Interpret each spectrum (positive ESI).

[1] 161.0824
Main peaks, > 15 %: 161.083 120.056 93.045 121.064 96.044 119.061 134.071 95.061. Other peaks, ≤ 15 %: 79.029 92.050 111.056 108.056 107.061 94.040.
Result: Composition C8H9N4+; not identified further. Estimated probability 1.00. Elutes at 0.3 min.
Annotated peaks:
161.083 C8H9N4+ precursor
134.071 C7H8N3+
121.064 C6H7N3+•
120.056 C6H6N3+
119.061 C7H7N2+
108.056 C5H6N3+
107.061 C6H7N2+
95.061 C5H7N2+
93.045 C5H5N2+
92.050 C6H6N+
79.029 C4H3N2+

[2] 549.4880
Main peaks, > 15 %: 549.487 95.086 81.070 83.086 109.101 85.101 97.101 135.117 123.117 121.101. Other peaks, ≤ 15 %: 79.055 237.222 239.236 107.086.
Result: Level 4: C35H65O4+. Elutes at 5.7 min.
Annotated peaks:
549.487 C35H65O4+ precursor
239.236 C16H31O+
237.222 C16H29O+
135.117 C10H15+
123.117 C9H15+
121.101 C9H13+
109.101 C8H13+
107.086 C8H11+
97.101 C7H13+
95.086 C7H11+
85.101 C6H13+
83.086 C6H11+
81.070 C6H9+
79.055 C6H7+

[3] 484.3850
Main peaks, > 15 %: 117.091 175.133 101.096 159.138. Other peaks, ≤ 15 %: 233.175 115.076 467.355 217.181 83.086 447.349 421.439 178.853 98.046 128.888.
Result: C24H54NO8+; most likely C24H50O8 as [M+NH4]+. No structure assigned. Likely class: Organooxygen compounds. Estimated probability 0.98. Elutes at 5.7 min.
Chance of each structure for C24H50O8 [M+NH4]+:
CCCOC(C)COC(C)COC(C)COC(C)COC(C)COC(C)COC(C)CO 0.20
CC(O)COC(C)COC(C)COC(C)COC(C)COC(C)COC(C)COC(C)C (in silico) 0.14
something else 0.66
Annotated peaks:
233.175 C12H25O4+
217.181 C12H25O3+
175.133 C9H19O3+
159.138 C9H19O2+
117.091 C6H13O2+
115.076 C6H11O2+
101.096 C6H13O+
83.086 C6H11+

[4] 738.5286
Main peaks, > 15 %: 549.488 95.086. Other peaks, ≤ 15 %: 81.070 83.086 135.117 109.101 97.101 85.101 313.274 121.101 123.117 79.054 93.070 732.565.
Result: Level 3: PG 32:1 | C38H73O10P | [M+NH4]+. Elutes at 5.7 min.
Annotated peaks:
549.488 C35H65O4+
313.274 C19H37O3+
135.117 C10H15+
123.117 C9H15+
121.101 C9H13+
109.101 C8H13+
97.101 C7H13+
95.086 C7H11+
85.101 C6H13+
83.086 C6H11+
81.070 C6H9+

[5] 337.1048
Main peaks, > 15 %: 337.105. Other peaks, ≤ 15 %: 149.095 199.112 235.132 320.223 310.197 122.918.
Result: Not annotated. Elutes at 5.8 min.

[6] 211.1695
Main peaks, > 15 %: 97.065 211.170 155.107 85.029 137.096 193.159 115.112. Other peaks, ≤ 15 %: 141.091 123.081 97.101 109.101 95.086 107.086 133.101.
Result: Composition C13H23O2+; not identified further. Estimated probability 1.00. Elutes at 5.8 min.
Annotated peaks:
211.170 C13H23O2+ precursor
193.159 C13H21O+
155.107 C9H15O2+
141.091 C8H13O2+
137.096 C9H13O+
123.081 C8H11O+
115.112 C7H15O+
109.101 C8H13+
97.101 C7H13+
97.065 C6H9O+
95.086 C7H11+
85.029 C4H5O2+

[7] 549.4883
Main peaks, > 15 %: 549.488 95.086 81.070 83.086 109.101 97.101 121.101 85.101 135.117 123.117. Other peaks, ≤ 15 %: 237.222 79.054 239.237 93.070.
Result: Composition C35H65O4+; not identified further. Likely class: Glycerolipids. Estimated probability 1.00. Elutes at 5.8 min.
Annotated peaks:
549.488 C35H65O4+ precursor
239.237 C16H31O+
237.222 C16H29O+
135.117 C10H15+
123.117 C9H15+
121.101 C9H13+
109.101 C8H13+
97.101 C7H13+
95.086 C7H11+
93.070 C7H9+
85.101 C6H13+
83.086 C6H11+
81.070 C6H9+
79.054 C6H7+

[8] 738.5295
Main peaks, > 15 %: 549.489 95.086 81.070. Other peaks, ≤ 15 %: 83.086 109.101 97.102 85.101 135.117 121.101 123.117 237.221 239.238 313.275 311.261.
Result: Lipid: PG 32:1 (C38H73O10P, [M+NH4]+). Elutes at 5.8 min.
Annotated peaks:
549.489 C35H65O4+
237.221 C16H29O+
135.117 C10H15+
123.117 C9H15+
121.101 C9H13+
109.101 C8H13+
97.102 C7H13+
95.086 C7H11+
85.101 C6H13+
83.086 C6H11+
81.070 C6H9+

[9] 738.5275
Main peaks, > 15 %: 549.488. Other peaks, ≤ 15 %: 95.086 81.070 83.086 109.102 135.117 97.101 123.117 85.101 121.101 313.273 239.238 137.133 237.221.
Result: Fragments are those of a phosphatidylglycerol (or its isomer BMP). Mass fits PG 32:1, C38H73O10P, as [M+NH4]+. Sum composition; the individual chains are not resolved. Elutes at 5.8 min.
Annotated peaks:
549.488 C35H65O4+
135.117 C10H15+
123.117 C9H15+
121.101 C9H13+
109.102 C8H13+
97.101 C7H13+
95.086 C7H11+
85.101 C6H13+
83.086 C6H11+
81.070 C6H9+

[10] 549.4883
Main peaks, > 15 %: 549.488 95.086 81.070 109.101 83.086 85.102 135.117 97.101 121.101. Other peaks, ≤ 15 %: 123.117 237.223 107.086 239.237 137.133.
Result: Composition C35H65O4+; not identified further. Likely class: Glycerolipids. Estimated probability 1.00. Elutes at 5.9 min.
Annotated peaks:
549.488 C35H65O4+ precursor
239.237 C16H31O+
137.133 C10H17+
135.117 C10H15+
123.117 C9H15+
121.101 C9H13+
109.101 C8H13+
107.086 C8H11+
97.101 C7H13+
95.086 C7H11+
85.102 C6H13+
83.086 C6H11+
81.070 C6H9+

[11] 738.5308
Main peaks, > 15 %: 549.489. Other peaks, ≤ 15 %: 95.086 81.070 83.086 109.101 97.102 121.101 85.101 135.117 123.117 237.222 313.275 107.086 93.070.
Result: phosphatidylglycerol (or its isomer BMP); PG 32:1; C38H73O10P; [M+NH4]+. Only the total of carbons and double bonds is known. Elutes at 6.0 min.
Annotated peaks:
549.489 C35H65O4+
135.117 C10H15+
123.117 C9H15+
121.101 C9H13+
109.101 C8H13+
97.102 C7H13+
95.086 C7H11+
85.101 C6H13+
83.086 C6H11+
81.070 C6H9+

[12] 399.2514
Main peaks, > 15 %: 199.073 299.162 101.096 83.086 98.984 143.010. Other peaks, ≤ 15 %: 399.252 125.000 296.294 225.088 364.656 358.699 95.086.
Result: C18H39O7P, seen as [M+H]+. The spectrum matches Tri(butoxyethyl)phosphate, CCCCOCCOP(=O)(OCCOCCCC)OCCOCCCC (MSI level 2). Class: Organic phosphoric acids and derivatives. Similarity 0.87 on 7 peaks. Elutes at 6.0 min.
Annotated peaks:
399.252 C18H40O7P+ precursor
299.162 C12H28O6P+ (*OP(=O)(OCCOCCCC)OCCOCCCC)
225.088 C8H18O5P+
199.073 C6H16O5P+
143.010 C2H8O5P+
125.000 C2H6O4P+
101.096 C6H13O+ (*CCOCCCC)
98.984 H4O4P+
83.086 C6H11+

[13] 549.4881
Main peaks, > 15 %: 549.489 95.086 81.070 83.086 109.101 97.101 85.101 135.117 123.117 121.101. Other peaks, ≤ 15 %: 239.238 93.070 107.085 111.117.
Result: Composition C35H65O4+; not identified further. Likely class: Glycerolipids. Estimated probability 1.00. Elutes at 6.1 min.
Annotated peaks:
549.489 C35H65O4+ precursor
239.238 C16H31O+
135.117 C10H15+
123.117 C9H15+
121.101 C9H13+
111.117 C8H15+
109.101 C8H13+
107.085 C8H11+
97.101 C7H13+
95.086 C7H11+
93.070 C7H9+
85.101 C6H13+
83.086 C6H11+
81.070 C6H9+

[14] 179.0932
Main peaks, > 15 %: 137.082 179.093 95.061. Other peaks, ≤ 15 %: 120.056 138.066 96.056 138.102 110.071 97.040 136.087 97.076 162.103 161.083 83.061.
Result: Composition C8H11N4O+; not identified further. Estimated probability 1.00. Elutes at 6.1 min.
Annotated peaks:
179.093 C8H11N4O+ precursor
138.066 C6H8N3O+
137.082 C6H9N4+
120.056 C6H6N3+
110.071 C5H8N3+
96.056 C4H6N3+
95.061 C5H7N2+

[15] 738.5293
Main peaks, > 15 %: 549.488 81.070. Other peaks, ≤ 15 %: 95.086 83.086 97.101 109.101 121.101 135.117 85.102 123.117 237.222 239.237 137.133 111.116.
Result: [M+NH4]+ of PG 32:1, C38H73O10P (rule-based lipid annotation). Elutes at 6.1 min.
Annotated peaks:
549.488 C35H65O4+
135.117 C10H15+
121.101 C9H13+
109.101 C8H13+
97.101 C7H13+
95.086 C7H11+
85.102 C6H13+
83.086 C6H11+
81.070 C6H9+

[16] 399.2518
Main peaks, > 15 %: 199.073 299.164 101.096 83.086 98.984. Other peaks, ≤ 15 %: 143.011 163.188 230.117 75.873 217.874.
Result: Tri(butoxyethyl)phosphate, C18H39O7P, [M+H]+, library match (level 2). SMILES CCCCOCCOP(=O)(OCCOCCCC)OCCOCCCC. Belongs to Organic phosphoric acids and derivatives. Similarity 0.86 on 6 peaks. Elutes at 6.1 min.
Annotated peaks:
199.073 C6H16O5P+
143.011 C2H8O5P+
101.096 C6H13O+ (*CCOCCCC)
98.984 H4O4P+
83.086 C6H11+

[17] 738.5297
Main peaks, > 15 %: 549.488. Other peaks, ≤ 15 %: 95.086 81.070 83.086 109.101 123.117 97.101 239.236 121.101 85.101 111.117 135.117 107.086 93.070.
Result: [M+NH4]+ of PG 32:1, C38H73O10P (rule-based lipid annotation). Only the total of carbons and double bonds is known. Elutes at 6.2 min.
Annotated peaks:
549.488 C35H65O4+
239.236 C16H31O+
135.117 C10H15+
123.117 C9H15+
121.101 C9H13+
111.117 C8H15+
109.101 C8H13+
97.101 C7H13+
95.086 C7H11+
85.101 C6H13+
83.086 C6H11+
81.070 C6H9+

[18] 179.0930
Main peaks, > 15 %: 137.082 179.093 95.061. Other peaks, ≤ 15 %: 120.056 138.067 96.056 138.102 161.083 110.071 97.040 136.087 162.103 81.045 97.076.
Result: Composition C8H11N4O+; not identified further. Estimated probability 1.00. Elutes at 6.2 min.
Annotated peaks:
179.093 C8H11N4O+ precursor
138.067 C6H8N3O+
137.082 C6H9N4+
120.056 C6H6N3+
96.056 C4H6N3+
95.061 C5H7N2+

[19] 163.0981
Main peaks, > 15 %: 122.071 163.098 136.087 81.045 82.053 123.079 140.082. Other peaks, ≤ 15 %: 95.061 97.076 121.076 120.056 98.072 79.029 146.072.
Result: Composition C8H11N4+; not identified further. Estimated probability 1.00. Elutes at 6.2 min.
Annotated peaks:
163.098 C8H11N4+ precursor
136.087 C7H10N3+
123.079 C6H9N3+•
122.071 C6H8N3+
97.076 C5H9N2+
95.061 C5H7N2+
81.045 C4H5N2+

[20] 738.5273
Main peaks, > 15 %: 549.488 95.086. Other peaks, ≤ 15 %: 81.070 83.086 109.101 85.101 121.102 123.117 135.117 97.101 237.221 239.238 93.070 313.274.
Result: PG 32:1, C38H73O10P, [M+NH4]+; phosphatidylglycerol (or its isomer BMP) by its class-specific fragments. Elutes at 6.3 min.
Annotated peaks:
549.488 C35H65O4+
237.221 C16H29O+
135.117 C10H15+
123.117 C9H15+
121.102 C9H13+
109.101 C8H13+
97.101 C7H13+
95.086 C7H11+
85.101 C6H13+
83.086 C6H11+
81.070 C6H9+

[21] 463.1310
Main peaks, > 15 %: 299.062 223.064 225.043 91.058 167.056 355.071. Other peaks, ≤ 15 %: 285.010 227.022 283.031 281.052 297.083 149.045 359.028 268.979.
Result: Composition C23H22F3N2O3S+; not identified further. Estimated probability 0.92. Elutes at 6.3 min.
Annotated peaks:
299.062 C16H9F2N2O2+
281.052 C16H7F2N2O+
91.058 C4H11S+

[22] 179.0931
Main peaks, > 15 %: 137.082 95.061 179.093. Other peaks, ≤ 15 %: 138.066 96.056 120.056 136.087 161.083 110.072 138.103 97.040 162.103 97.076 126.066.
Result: Composition C8H11N4O+; not identified further. Estimated probability 1.00. Elutes at 6.3 min.
Annotated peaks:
179.093 C8H11N4O+ precursor
161.083 C8H9N4+
138.066 C6H8N3O+
137.082 C6H9N4+
136.087 C7H10N3+
120.056 C6H6N3+
110.072 C5H8N3+
97.040 C4H5N2O+
96.056 C4H6N3+
95.061 C5H7N2+

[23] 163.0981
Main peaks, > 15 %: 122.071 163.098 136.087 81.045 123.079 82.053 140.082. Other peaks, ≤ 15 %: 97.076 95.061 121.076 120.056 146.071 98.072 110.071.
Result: Composition C8H11N4+; not identified further. Estimated probability 1.00. Elutes at 6.3 min.
Annotated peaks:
163.098 C8H11N4+ precursor
136.087 C7H10N3+
123.079 C6H9N3+•
122.071 C6H8N3+
97.076 C5H9N2+
95.061 C5H7N2+
81.045 C4H5N2+

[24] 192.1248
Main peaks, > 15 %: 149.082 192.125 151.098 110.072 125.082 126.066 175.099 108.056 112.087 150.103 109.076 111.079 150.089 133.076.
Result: Composition C9H14N5+; not identified further. Estimated probability 0.98. Elutes at 6.3 min.
Annotated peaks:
192.125 C9H14N5+ precursor
175.099 C9H11N4+
151.098 C7H11N4+
150.103 C8H12N3+
149.082 C7H9N4+
133.076 C8H9N2+
125.082 C5H9N4+
112.087 C5H10N3+
110.072 C5H8N3+
109.076 C6H9N2+
108.056 C5H6N3+

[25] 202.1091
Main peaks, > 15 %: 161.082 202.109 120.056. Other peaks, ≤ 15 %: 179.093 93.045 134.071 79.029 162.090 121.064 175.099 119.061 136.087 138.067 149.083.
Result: Composition C10H12N5+; not identified further. Estimated probability 0.99. Elutes at 6.4 min.
Annotated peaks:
202.109 C10H12N5+ precursor
161.082 C8H9N4+
134.071 C7H8N3+
120.056 C6H6N3+
93.045 C5H5N2+
79.029 C4H3N2+

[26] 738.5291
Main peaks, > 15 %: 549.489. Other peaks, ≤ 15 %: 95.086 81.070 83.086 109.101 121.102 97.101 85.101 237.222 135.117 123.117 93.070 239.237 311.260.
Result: PG 32:1, C38H73O10P, [M+NH4]+; phosphatidylglycerol (or its isomer BMP) by its class-specific fragments. Sum composition; the individual chains are not resolved. Elutes at 6.4 min.
Annotated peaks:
549.489 C35H65O4+
237.222 C16H29O+
135.117 C10H15+
123.117 C9H15+
121.102 C9H13+
109.101 C8H13+
97.101 C7H13+
95.086 C7H11+
85.101 C6H13+
83.086 C6H11+
81.070 C6H9+

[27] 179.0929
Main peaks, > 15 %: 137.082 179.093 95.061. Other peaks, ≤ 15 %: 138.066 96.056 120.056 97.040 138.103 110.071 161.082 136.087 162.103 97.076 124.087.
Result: Composition C8H11N4O+; not identified further. Estimated probability 0.96. Elutes at 6.4 min.
Annotated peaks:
179.093 C8H11N4O+ precursor
138.066 C6H8N3O+
137.082 C6H9N4+
120.056 C6H6N3+
97.040 C4H5N2O+
96.056 C4H6N3+
95.061 C5H7N2+

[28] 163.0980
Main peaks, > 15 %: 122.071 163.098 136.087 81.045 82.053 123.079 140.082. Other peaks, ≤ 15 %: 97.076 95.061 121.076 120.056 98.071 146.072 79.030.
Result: Composition C8H11N4+; not identified further. Estimated probability 1.00. Elutes at 6.4 min.
Annotated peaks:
163.098 C8H11N4+ precursor
136.087 C7H10N3+
123.079 C6H9N3+•
122.071 C6H8N3+
97.076 C5H9N2+
95.061 C5H7N2+
81.045 C4H5N2+

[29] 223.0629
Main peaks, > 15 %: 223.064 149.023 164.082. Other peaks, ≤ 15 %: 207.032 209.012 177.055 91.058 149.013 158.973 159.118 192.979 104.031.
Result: Not annotated. Elutes at 6.4 min.

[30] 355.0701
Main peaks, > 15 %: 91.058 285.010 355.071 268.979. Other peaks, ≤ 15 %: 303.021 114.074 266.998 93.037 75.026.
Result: No annotation. Elutes at 6.4 min.

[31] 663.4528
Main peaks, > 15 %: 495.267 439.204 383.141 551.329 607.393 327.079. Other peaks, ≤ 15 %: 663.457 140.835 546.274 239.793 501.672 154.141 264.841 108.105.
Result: C42H63O4P, [M+H]+: Tris(2,4-di-tert-butylphenyl)phosphate or an isomer (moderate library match). c1cc(OP(=O)(Oc2ccc(C(C)(C)C)cc2C(C)(C)C)Oc2ccc(C(C)(C)C)cc2C(C)(C)C)c(C(C)(C)C)cc1C(C)(C)C. Belongs to Organic acids and derivatives / Organic phosphoric acids and derivatives. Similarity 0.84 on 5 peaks. Elutes at 6.5 min.
Annotated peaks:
663.457 C42H64O4P+ precursor
607.393 C38H56O4P+
551.329 C34H48O4P+
495.267 C30H40O4P+
439.204 C26H32O4P+
383.141 C22H24O4P+

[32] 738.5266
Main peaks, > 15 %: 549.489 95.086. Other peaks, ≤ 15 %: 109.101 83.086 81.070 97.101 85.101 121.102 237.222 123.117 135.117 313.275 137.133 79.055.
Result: Fragments are those of a phosphatidylglycerol (or its isomer BMP). Mass fits PG 32:1, C38H73O10P, as [M+NH4]+. Only the total of carbons and double bonds is known. Elutes at 6.5 min.
Annotated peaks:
549.489 C35H65O4+
237.222 C16H29O+
135.117 C10H15+
123.117 C9H15+
121.102 C9H13+
109.101 C8H13+
97.101 C7H13+
95.086 C7H11+
85.101 C6H13+
83.086 C6H11+
81.070 C6H9+

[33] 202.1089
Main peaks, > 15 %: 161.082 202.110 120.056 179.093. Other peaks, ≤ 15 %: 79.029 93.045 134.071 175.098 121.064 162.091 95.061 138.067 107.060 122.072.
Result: Composition C10H12N5+; not identified further. Estimated probability 0.99. Elutes at 6.5 min.
Annotated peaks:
202.110 C10H12N5+ precursor
175.098 C9H11N4+
161.082 C8H9N4+
134.071 C7H8N3+
120.056 C6H6N3+
93.045 C5H5N2+
79.029 C4H3N2+

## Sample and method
Acquired on: Q Exactive
Study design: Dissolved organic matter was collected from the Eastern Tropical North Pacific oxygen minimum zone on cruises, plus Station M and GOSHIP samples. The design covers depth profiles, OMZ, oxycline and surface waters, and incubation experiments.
Run type: blank
Method: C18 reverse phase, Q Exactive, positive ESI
Title: Lab ETNP 2017 and 2018
Keywords: DOM, marine metabolomes
Repository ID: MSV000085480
